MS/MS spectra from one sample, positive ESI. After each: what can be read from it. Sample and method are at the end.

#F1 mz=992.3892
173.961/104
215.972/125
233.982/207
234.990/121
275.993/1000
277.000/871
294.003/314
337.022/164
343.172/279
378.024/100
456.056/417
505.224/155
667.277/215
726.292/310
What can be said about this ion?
Unassigned. RT 633 s.

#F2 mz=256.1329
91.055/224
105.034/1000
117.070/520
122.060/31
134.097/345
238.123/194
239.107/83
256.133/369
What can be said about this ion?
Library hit: N-Benzoyl-L-phenylalaninol; C16H17NO2; [M+H]+; O=C(NC(CO)Cc1ccccc1)c1ccccc1. A positional isomer or stereoisomer could give the same spectrum. Belongs to Benzenoids / Benzene and substituted derivatives. RT 632 s.
Peaks: 91.055 C7H7+ benzyl/tropylium; 105.034 C7H5O+ benzoyl; 117.070 C9H9+; 122.060 C7H8NO+ (*NC(=O)c1ccccc1); 134.097 C9H12N+; 238.123 C16H16NO+ (H2O lost); 239.107 C16H15O2+ (NH3 lost); 256.133 C16H18NO2+ (precursor)

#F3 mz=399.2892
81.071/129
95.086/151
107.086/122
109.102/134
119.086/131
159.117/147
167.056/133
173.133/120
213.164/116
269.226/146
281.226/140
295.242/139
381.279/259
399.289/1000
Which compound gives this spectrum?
Ion formula C26H39O3+; adduct and structure open. Likely class: Steroids and steroid derivatives. Estimated probability 1.00. RT 658 s.
Peaks: 81.071 C6H9+; 95.086 C7H11+; 107.086 C8H11+; 109.102 C8H13+; 119.086 C9H11+; 159.117 C12H15+; 173.133 C13H17+; 213.164 C16H21+; 269.226 C20H29+; 281.226 C21H29+; 295.242 C22H31+; 381.279 C26H37O2+ (H2O lost); 399.289 C26H39O3+ (precursor)

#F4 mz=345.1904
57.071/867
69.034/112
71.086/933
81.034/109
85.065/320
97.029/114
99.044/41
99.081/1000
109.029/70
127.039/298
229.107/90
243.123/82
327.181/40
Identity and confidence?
Ion formula C17H29O7+; adduct and structure open. Estimated probability 0.96. RT 633 s.
Peaks: 57.071 C4H9+; 69.034 C4H5O+; 71.086 C5H11+; 81.034 C5H5O+; 85.065 C5H9O+; 97.029 C5H5O2+; 99.044 C5H7O2+; 99.081 C6H11O+; 109.029 C6H5O2+; 127.039 C6H7O3+; 229.107 C11H17O5+; 243.123 C12H19O5+; 327.181 C17H27O6+ (H2O lost)

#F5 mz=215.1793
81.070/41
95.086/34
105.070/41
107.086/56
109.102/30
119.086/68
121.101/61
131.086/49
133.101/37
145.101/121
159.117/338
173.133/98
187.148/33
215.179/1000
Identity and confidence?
Ion formula C16H23+; adduct and structure open. Estimated probability 1.00. RT 658 s.
Peaks: 81.070 C6H9+; 95.086 C7H11+; 105.070 C8H9+; 107.086 C8H11+; 109.102 C8H13+; 119.086 C9H11+ (C7H12 lost); 121.101 C9H13+ (C7H10 lost); 131.086 C10H11+ (C6H12 lost); 133.101 C10H13+ (C6H10 lost); 145.101 C11H13+ (C5H10 lost); 159.117 C12H15+ (C4H8 lost); 173.133 C13H17+ (C3H6 lost); 187.148 C14H19+ (C2H4 lost); 215.179 C16H23+ (precursor)

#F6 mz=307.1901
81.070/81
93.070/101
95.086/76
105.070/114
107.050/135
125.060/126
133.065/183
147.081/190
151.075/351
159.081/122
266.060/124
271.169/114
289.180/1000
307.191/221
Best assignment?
Ion formula C18H27O4+; adduct and structure open. Estimated probability 0.99. RT 636 s.
Peaks: 81.070 C6H9+; 93.070 C7H9+; 95.086 C7H11+; 105.070 C8H9+; 107.050 C7H7O+; 125.060 C7H9O2+; 133.065 C9H9O+; 147.081 C10H11O+; 151.075 C9H11O2+; 159.081 C11H11O+; 271.169 C18H23O2+ (2 H2O lost); 289.180 C18H25O3+ (H2O lost); 307.191 C18H27O4+ (precursor)

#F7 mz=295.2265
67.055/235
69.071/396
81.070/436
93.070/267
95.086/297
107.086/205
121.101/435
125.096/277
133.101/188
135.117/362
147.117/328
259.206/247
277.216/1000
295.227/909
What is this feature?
Ion formula C18H31O3+; adduct and structure open. Estimated probability 1.00. RT 642 s.
Peaks: 67.055 C5H7+; 69.071 C5H9+; 81.070 C6H9+; 93.070 C7H9+; 95.086 C7H11+; 107.086 C8H11+; 121.101 C9H13+; 125.096 C8H13O+; 133.101 C10H13+; 135.117 C10H15+; 147.117 C11H15+; 259.206 C18H27O+ (2 H2O lost); 277.216 C18H29O2+ (H2O lost); 295.227 C18H31O3+ (precursor)

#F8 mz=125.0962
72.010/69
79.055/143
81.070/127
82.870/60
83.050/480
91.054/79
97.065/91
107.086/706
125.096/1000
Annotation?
Ion formula C8H13O+; adduct and structure open. Likely class: Organooxygen compounds. Estimated probability 1.00. RT 643 s.
Peaks: 79.055 C6H7+ (C2H6O lost); 81.070 C6H9+ (C2H4O lost); 83.050 C5H7O+ (C3H6 lost); 91.054 C7H7+ (CH6O lost); 97.065 C6H9O+ (C2H4 lost); 107.086 C8H11+ (H2O lost); 125.096 C8H13O+ (precursor)

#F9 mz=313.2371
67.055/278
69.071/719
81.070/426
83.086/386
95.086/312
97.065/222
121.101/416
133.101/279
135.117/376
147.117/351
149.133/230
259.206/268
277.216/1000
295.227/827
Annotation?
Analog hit: FA 18:2;O3 | [M+H-H2O]+ | delta +2.0157 | +H2. That gives C18H33O4+. Most simply two more hydrogens (a reduced form), position undetermined. The formula is firmer than the structure. RT 652 s.
Peaks: 67.055 C5H7+; 69.071 C5H9+; 81.070 C6H9+; 83.086 C6H11+; 95.086 C7H11+; 97.065 C6H9O+; 121.101 C9H13+; 133.101 C10H13+; 135.117 C10H15+; 147.117 C11H15+; 149.133 C11H17+; 259.206 C18H27O+ (3 H2O lost); 277.216 C18H29O2+ (2 H2O lost); 295.227 C18H31O3+ (H2O lost)

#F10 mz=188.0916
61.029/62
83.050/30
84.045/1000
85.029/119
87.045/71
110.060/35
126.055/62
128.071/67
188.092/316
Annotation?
Ion formula C8H14NO4+; adduct and structure open. Likely class: Organooxygen compounds. Estimated probability 1.00. RT 658 s.
Peaks: 61.029 C2H5O2+; 84.045 C4H6NO+; 85.029 C4H5O2+; 87.045 C4H7O2+; 126.055 C6H8NO2+ (C2H6O2 lost); 128.071 C6H10NO2+ (C2H4O2 lost); 188.092 C8H14NO4+ (precursor)

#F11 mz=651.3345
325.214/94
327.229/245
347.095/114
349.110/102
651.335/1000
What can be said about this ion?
Ion C32H52NaO12+, likely [M+Na]+ of C32H52O12; structure open. Likely class: Prenol lipids. Estimated probability 0.99. RT 654 s.
Peaks: 325.214 C20H30NaO2+; 327.229 C20H32NaO2+; 347.095 C12H20NaO10+; 349.110 C12H22NaO10+; 651.335 C32H52NaO12+ (precursor)

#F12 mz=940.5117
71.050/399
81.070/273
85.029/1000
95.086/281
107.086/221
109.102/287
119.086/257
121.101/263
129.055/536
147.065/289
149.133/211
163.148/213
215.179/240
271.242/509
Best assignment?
[M+NH4]+ of C44H74O20: Hexsose-deoxyHexose + Hexsose-deoxyHexose + C20H32, C=CC(C)(CCC=C(C)CCC=C(C)CCC=C(C)COC1OC(COC2OC(C)C(O)C(O)C2O)C(O)C(O)C1O)OC1OC(CO)C(OC2OC(C)C(O)C(O)C2O)C(O)C1O, or an isomer much like it. Estimated probability 0.96. RT 652 s.
Peaks: 71.050 C4H7O+; 81.070 C6H9+; 85.029 C4H5O2+; 95.086 C7H11+; 107.086 C8H11+; 109.102 C8H13+; 119.086 C9H11+; 121.101 C9H13+; 129.055 C6H9O3+; 147.065 C6H11O4+; 149.133 C11H17+; 163.148 C12H19+; 215.179 C16H23+; 271.242 C20H31+

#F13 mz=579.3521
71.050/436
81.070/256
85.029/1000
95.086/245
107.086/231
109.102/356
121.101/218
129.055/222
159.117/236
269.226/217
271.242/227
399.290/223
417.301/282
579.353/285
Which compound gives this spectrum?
Ion formula C32H51O9+; adduct and structure open. Estimated probability 0.98. RT 659 s.
Peaks: 71.050 C4H7O+; 81.070 C6H9+; 85.029 C4H5O2+; 95.086 C7H11+; 107.086 C8H11+; 109.102 C8H13+; 121.101 C9H13+; 129.055 C6H9O3+; 159.117 C12H15+; 271.242 C20H31+; 399.290 C26H39O3+; 417.301 C26H41O4+; 579.353 C32H51O9+ (precursor)

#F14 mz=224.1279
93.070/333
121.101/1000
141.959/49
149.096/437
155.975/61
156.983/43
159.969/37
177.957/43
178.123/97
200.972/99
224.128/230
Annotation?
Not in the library, but it fragments like *N=CC(=O)O with * = one 8:1 acyl chain offset by +26.0157 = +C2H2. That gives C12H17NO3 ([M+H]+). Treat the relationship as a lead only. RT 644 s.
Peaks: 93.070 C7H9+; 121.101 C9H13+; 149.096 C10H13O+ (C2H5NO2 lost); 178.123 C11H16NO+ (CH2O2 lost); 224.128 C12H18NO3+ (precursor)

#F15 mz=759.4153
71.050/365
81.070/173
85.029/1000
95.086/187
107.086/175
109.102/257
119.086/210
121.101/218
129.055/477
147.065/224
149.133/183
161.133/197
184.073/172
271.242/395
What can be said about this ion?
Ion C38H63O15+, likely [M+H]+ of C38H62O15; structure open. Likely class: Prenol lipids. Estimated probability 0.95. RT 659 s.
Peaks: 71.050 C4H7O+; 81.070 C6H9+; 85.029 C4H5O2+; 95.086 C7H11+; 107.086 C8H11+; 109.102 C8H13+; 119.086 C9H11+; 121.101 C9H13+; 129.055 C6H9O3+; 147.065 C6H11O4+; 149.133 C11H17+; 161.133 C12H17+; 184.073 C9H12O4+•; 271.242 C20H31+

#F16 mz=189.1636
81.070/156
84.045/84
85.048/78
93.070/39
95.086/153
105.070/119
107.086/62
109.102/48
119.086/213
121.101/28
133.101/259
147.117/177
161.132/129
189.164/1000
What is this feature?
Ion formula C14H21+; adduct and structure open. Estimated probability 1.00. RT 631 s.
Peaks: 81.070 C6H9+; 93.070 C7H9+ (C7H12 lost); 95.086 C7H11+ (C7H10 lost); 105.070 C8H9+ (C6H12 lost); 107.086 C8H11+ (C6H10 lost); 109.102 C8H13+ (C6H8 lost); 119.086 C9H11+ (C5H10 lost); 121.101 C9H13+ (C5H8 lost); 133.101 C10H13+ (C4H8 lost); 147.117 C11H15+ (C3H6 lost); 161.132 C12H17+ (C2H4 lost); 189.164 C14H21+ (precursor)

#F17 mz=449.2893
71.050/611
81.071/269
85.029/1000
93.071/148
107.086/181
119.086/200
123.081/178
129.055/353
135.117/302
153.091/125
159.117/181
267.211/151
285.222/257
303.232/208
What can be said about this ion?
Ion formula C26H41O6+; adduct and structure open. Estimated probability 0.90. RT 653 s.
Peaks: 71.050 C4H7O+; 81.071 C6H9+; 85.029 C4H5O2+; 93.071 C7H9+; 107.086 C8H11+; 119.086 C9H11+; 123.081 C8H11O+; 129.055 C6H9O3+; 135.117 C10H15+; 153.091 C9H13O2+; 159.117 C12H15+; 267.211 C20H27+; 285.222 C20H29O+; 303.232 C20H31O2+

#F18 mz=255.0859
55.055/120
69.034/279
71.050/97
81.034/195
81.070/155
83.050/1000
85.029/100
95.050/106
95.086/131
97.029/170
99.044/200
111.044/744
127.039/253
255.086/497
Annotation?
Ion formula C12H15O6+; adduct and structure open. Estimated probability 0.96. RT 631 s.
Peaks: 55.055 C4H7+; 69.034 C4H5O+; 71.050 C4H7O+; 81.034 C5H5O+; 81.070 C6H9+; 83.050 C5H7O+; 85.029 C4H5O2+; 95.050 C6H7O+; 95.086 C7H11+; 97.029 C5H5O2+; 99.044 C5H7O2+; 111.044 C6H7O2+; 127.039 C6H7O3+; 255.086 C12H15O6+ (precursor)

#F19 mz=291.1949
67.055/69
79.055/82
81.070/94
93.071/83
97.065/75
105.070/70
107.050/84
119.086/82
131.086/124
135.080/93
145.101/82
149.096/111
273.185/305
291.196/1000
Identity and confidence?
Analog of 8-[3-oxo-2-[(E)-pent-2-enyl]cyclopenten-1-yl]octanoic acid (CCC=CCC1=C(CCCCCCCC(=O)O)CCC1=O); mass difference -2.0157, -H2. Likely C18H26O3, observed as [M+H]+. Suggests two fewer hydrogens (one more ring or double bond). Treat the relationship as a lead only. RT 637 s.
Peaks: 79.055 C6H7+; 81.070 C6H9+; 93.071 C7H9+; 97.065 C6H9O+; 105.070 C8H9+; 107.050 C7H7O+; 119.086 C9H11+; 131.086 C10H11+; 135.080 C9H11O+; 145.101 C11H13+; 149.096 C10H13O+; 273.185 C18H25O2+ (H2O lost); 291.196 C18H27O3+ (precursor)

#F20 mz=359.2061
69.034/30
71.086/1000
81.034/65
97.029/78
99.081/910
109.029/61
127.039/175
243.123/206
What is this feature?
Ion formula C18H31O7+; adduct and structure open. Estimated probability 0.99. RT 650 s.
Peaks: 71.086 C5H11+; 81.034 C5H5O+; 97.029 C5H5O2+; 99.081 C6H11O+; 109.029 C6H5O2+; 127.039 C6H7O3+; 243.123 C12H19O5+

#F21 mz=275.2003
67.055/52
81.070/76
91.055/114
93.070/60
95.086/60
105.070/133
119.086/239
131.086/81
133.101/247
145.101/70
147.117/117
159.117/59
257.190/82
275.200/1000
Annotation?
Ion formula C18H27O2+; adduct and structure open. Likely class: Fatty Acyls. Estimated probability 1.00. RT 648 s.
Peaks: 67.055 C5H7+; 81.070 C6H9+; 91.055 C7H7+; 93.070 C7H9+; 95.086 C7H11+; 105.070 C8H9+; 119.086 C9H11+; 131.086 C10H11+; 133.101 C10H13+; 145.101 C11H13+; 147.117 C11H15+; 159.117 C12H15+; 257.190 C18H25O+ (H2O lost); 275.200 C18H27O2+ (precursor)

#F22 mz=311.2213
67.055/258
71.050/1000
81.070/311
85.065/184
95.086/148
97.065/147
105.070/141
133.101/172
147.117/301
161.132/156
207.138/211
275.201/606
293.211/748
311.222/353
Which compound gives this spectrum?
Ion formula C18H31O4+; adduct and structure open. Estimated probability 0.99. RT 649 s.
Peaks: 67.055 C5H7+; 71.050 C4H7O+; 81.070 C6H9+; 85.065 C5H9O+; 95.086 C7H11+; 97.065 C6H9O+; 105.070 C8H9+; 133.101 C10H13+; 147.117 C11H15+; 161.132 C12H17+; 207.138 C13H19O2+; 275.201 C18H27O2+ (2 H2O lost); 293.211 C18H29O3+ (H2O lost); 311.222 C18H31O4+ (precursor)

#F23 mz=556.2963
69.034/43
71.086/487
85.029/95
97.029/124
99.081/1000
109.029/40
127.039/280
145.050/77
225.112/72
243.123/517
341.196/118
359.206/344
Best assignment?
Ion C24H46NO13+, likely [M+NH4]+ of C24H42O13; structure open. Estimated probability 0.99. RT 652 s.
Structure candidates for C24H42O13 [M+NH4]+, most likely first: CCC(C)CC(=O)OC1C(CO)OC(OC2(CO)OC(CO)C(O)C2O)C(OC(=O)CC(C)CC)C1O 8%; CCCCCC(=O)OC1C(O)OC(COC2OC(CO)C(OC(=O)CCCCC)C(O)C2O)C(O)C1O 4%; CCCCCC(=O)OCC1OC(OC2OC(COC(=O)CCCCC)C(O)C(O)C2O)C(O)C(O)C1O 4%; CCCCCC(=O)OC1C(O)C(O)OC(COC2OC(CO)C(O)C(OC(=O)CCCCC)C2O)C1O 3%; none of these 81%
Peaks: 69.034 C4H5O+; 71.086 C5H11+; 85.029 C4H5O2+; 97.029 C5H5O2+; 99.081 C6H11O+; 109.029 C6H5O2+; 127.039 C6H7O3+; 145.050 C6H9O4+; 225.112 C12H17O4+; 243.123 C12H19O5+; 359.206 C18H31O7+

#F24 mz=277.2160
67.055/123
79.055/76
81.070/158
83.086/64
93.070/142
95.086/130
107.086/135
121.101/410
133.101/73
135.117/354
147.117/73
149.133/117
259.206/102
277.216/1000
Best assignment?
Ion formula C18H29O2+; adduct and structure open. Estimated probability 1.00. RT 651 s.
Peaks: 67.055 C5H7+; 79.055 C6H7+; 81.070 C6H9+; 83.086 C6H11+; 93.070 C7H9+; 95.086 C7H11+; 107.086 C8H11+; 121.101 C9H13+; 133.101 C10H13+; 135.117 C10H15+; 147.117 C11H15+; 149.133 C11H17+; 259.206 C18H27O+ (H2O lost); 277.216 C18H29O2+ (precursor)

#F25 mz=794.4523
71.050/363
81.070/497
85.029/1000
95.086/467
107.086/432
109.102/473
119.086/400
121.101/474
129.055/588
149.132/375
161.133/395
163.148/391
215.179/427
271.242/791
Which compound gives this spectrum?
Ion C38H68NO16+, likely [M+NH4]+ of C38H64O16; structure open. Likely class: Prenol lipids. Estimated probability 0.99. RT 659 s.
Peaks: 71.050 C4H7O+; 81.070 C6H9+; 85.029 C4H5O2+; 95.086 C7H11+; 107.086 C8H11+; 109.102 C8H13+; 119.086 C9H11+; 121.101 C9H13+; 129.055 C6H9O3+; 149.132 C11H17+; 161.133 C12H17+; 163.148 C12H19+; 215.179 C16H23+; 271.242 C20H31+

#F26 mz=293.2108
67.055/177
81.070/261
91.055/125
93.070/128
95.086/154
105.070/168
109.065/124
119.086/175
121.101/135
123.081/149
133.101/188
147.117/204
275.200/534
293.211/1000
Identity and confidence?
Ion formula C18H29O3+; adduct and structure open. Estimated probability 1.00. Co-elutes with F22, which gives this ion as a fragment: possibly formed in the source. RT 647 s.
Peaks: 67.055 C5H7+; 81.070 C6H9+; 91.055 C7H7+; 93.070 C7H9+; 95.086 C7H11+; 105.070 C8H9+; 109.065 C7H9O+; 119.086 C9H11+; 121.101 C9H13+; 123.081 C8H11O+; 133.101 C10H13+; 147.117 C11H15+; 275.200 C18H27O2+ (H2O lost); 293.211 C18H29O3+ (precursor)

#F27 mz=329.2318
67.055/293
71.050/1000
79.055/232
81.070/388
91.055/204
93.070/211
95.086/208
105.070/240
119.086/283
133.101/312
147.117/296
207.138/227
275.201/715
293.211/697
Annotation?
Ion formula C18H33O5+; adduct and structure open. Estimated probability 1.00. RT 648 s.
Peaks: 67.055 C5H7+; 71.050 C4H7O+; 79.055 C6H7+; 81.070 C6H9+; 91.055 C7H7+; 93.070 C7H9+; 95.086 C7H11+; 105.070 C8H9+; 119.086 C9H11+; 133.101 C10H13+; 147.117 C11H15+; 275.201 C18H27O2+ (3 H2O lost); 293.211 C18H29O3+ (2 H2O lost)

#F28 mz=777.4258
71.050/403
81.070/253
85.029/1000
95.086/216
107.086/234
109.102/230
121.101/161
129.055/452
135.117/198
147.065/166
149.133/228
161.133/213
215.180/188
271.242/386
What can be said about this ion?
Ion formula C38H65O16+; adduct and structure open. Estimated probability 1.00. RT 659 s.
Peaks: 71.050 C4H7O+; 81.070 C6H9+; 85.029 C4H5O2+; 95.086 C7H11+; 107.086 C8H11+; 109.102 C8H13+; 121.101 C9H13+; 129.055 C6H9O3+; 135.117 C10H15+; 147.065 C6H11O4+; 149.133 C11H17+; 161.133 C12H17+; 215.180 C16H23+; 271.242 C20H31+

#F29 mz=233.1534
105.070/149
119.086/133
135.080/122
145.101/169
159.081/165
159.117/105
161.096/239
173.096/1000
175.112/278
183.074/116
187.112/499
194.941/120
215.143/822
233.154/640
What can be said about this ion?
Ion formula C15H21O2+; adduct and structure open. Estimated probability 1.00. RT 648 s.
Peaks: 105.070 C8H9+; 119.086 C9H11+; 135.080 C9H11O+ (C6H10O lost); 145.101 C11H13+ (C4H8O2 lost); 159.081 C11H11O+ (C4H10O lost); 159.117 C12H15+ (C3H6O2 lost); 161.096 C11H13O+ (C4H8O lost); 173.096 C12H13O+ (C3H8O lost); 175.112 C12H15O+ (C3H6O lost); 187.112 C13H15O+ (C2H6O lost); 215.143 C15H19O+ (H2O lost); 233.154 C15H21O2+ (precursor)

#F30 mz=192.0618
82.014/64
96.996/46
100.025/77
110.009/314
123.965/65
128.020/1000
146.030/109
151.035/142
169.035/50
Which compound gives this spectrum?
Not annotated. RT 641 s.

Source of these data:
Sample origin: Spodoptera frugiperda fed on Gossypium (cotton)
Mass spectrometer: Q Exactive
Preparation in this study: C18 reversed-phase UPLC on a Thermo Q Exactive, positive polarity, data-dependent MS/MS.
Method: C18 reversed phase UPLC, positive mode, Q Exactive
Material: larval faeces
Dataset: Massive Cotton pos gutcontent faeces
